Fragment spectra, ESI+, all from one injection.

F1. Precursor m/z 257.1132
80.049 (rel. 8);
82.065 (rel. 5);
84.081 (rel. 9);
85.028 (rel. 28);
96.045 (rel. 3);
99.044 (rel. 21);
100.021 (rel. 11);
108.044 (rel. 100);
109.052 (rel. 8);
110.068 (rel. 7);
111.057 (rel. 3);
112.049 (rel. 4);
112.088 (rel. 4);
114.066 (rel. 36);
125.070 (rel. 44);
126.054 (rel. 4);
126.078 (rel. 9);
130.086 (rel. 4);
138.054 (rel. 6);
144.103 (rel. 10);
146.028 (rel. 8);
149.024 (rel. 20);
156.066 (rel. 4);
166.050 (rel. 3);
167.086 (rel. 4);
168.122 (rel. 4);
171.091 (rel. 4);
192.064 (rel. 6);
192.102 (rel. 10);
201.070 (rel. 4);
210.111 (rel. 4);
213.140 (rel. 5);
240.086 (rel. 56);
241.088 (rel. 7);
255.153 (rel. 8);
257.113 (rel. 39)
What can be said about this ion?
Ion C11H17N2O5+, likely [M+H]+ of C11H16N2O5; structure open. tR 0.4 min.
Peaks:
m/z 257.113 C11H17N2O5+ precursor
m/z 240.086 C11H14NO5+ loss of NH3
m/z 149.024 C8H5O3+
m/z 125.070 C6H9N2O+
m/z 108.044 C6H6NO+
m/z 99.044 C5H7O2+
m/z 85.028 C4H5O2+
m/z 84.081 C5H10N+
m/z 82.065 C5H8N+
m/z 80.049 C5H6N+
Chance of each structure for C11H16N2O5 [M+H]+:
1-(beta-Ribofuranosyl)-1,4-dihydronicotinamide, NC(=O)C1=CN(C2OC(CO)C(O)C2O)C=CC1 0.49
not listed 0.51

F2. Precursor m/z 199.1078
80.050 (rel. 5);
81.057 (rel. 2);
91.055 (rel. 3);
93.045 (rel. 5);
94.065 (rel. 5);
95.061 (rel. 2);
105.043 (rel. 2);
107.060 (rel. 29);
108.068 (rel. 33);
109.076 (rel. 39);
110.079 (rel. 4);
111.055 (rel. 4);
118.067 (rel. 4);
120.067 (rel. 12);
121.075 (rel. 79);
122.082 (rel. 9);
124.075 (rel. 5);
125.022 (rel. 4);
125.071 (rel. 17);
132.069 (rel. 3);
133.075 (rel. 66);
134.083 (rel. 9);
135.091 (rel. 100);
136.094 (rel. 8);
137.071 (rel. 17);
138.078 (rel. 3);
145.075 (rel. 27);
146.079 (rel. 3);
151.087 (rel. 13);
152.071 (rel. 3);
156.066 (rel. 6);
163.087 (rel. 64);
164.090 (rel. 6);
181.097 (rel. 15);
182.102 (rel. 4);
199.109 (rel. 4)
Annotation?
Ion C9H15N2O3+, likely [M+H]+ of C9H14N2O3; structure open. Class: Diazines. tR 0.5 min.
Peaks:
m/z 199.109 C9H15N2O3+ precursor
m/z 181.097 C9H13N2O2+ loss of H2O
m/z 163.087 C9H11N2O+ loss of 2 H2O
m/z 156.066 C7H10NO3+ loss of C2H5N
m/z 151.087 C8H11N2O+ loss of CH4O2
m/z 145.075 C9H9N2+ loss of 3 H2O
m/z 137.071 C7H9N2O+ loss of C2H6O2
m/z 135.091 C8H11N2+ loss of CH2O2 + H2O
m/z 133.075 C8H9N2+ loss of CH6O3
m/z 125.071 C6H9N2O+ loss of C3H6O2
m/z 121.075 C7H9N2+ loss of C2H6O3
m/z 120.067 C7H8N2+•
m/z 109.076 C6H9N2+ loss of C3H6O3
m/z 108.068 C6H8N2+•
m/z 107.060 C6H7N2+ loss of C3H8O3
m/z 94.065 C6H8N+
m/z 93.045 C5H5N2+
m/z 80.050 C5H6N+
Chance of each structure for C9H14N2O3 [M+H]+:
2-Methyl-3-(2',3',4'-trihydroxybutyl)pyrazine, Cc1nccnc1CC(O)C(O)CO 0.36
4-(6-methylpyrazin-2-yl)butane-1,2,3-triol, Cc1cncc(CC(O)C(O)CO)n1 0.17
not listed 0.47

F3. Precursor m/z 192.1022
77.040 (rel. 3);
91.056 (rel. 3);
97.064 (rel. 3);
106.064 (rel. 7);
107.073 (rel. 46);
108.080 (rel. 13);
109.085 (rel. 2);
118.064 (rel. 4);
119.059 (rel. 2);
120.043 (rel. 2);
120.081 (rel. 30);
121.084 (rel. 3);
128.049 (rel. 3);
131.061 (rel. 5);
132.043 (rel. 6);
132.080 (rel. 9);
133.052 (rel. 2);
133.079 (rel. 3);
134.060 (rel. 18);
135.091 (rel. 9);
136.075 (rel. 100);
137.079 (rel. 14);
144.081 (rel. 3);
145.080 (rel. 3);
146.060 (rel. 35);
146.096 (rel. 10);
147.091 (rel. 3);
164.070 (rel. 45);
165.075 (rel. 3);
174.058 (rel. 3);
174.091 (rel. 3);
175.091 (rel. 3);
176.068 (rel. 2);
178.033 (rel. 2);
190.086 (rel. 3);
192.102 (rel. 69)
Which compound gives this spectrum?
The ion is C11H14NO2+. tR 0.5 min.
Peaks:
m/z 192.102 C11H14NO2+ precursor
m/z 164.070 C9H10NO2+ loss of C2H4
m/z 146.096 C10H12N+ loss of CH2O2
m/z 146.060 C9H8NO+ loss of C2H6O
m/z 136.075 C8H10NO+ loss of C3H4O
m/z 134.060 C8H8NO+ loss of C3H6O
m/z 132.080 C9H10N+ loss of C2H4O2
m/z 120.081 C8H10N+ loss of C3H4O2
m/z 118.064 C8H8N+ loss of C3H6O2
m/z 108.080 C7H10N+ loss of C4H4O2
m/z 107.073 C7H9N+•
m/z 106.064 C7H8N+ loss of C4H6O2

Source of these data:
Sample origin: Homo sapiens
Instrument: maXis
Run details: treatment: after probiotic supplement; material: urine; clinical group: pregnant; method: C18 RP-UHPLC, positive, Bruker maXis Impact
Project: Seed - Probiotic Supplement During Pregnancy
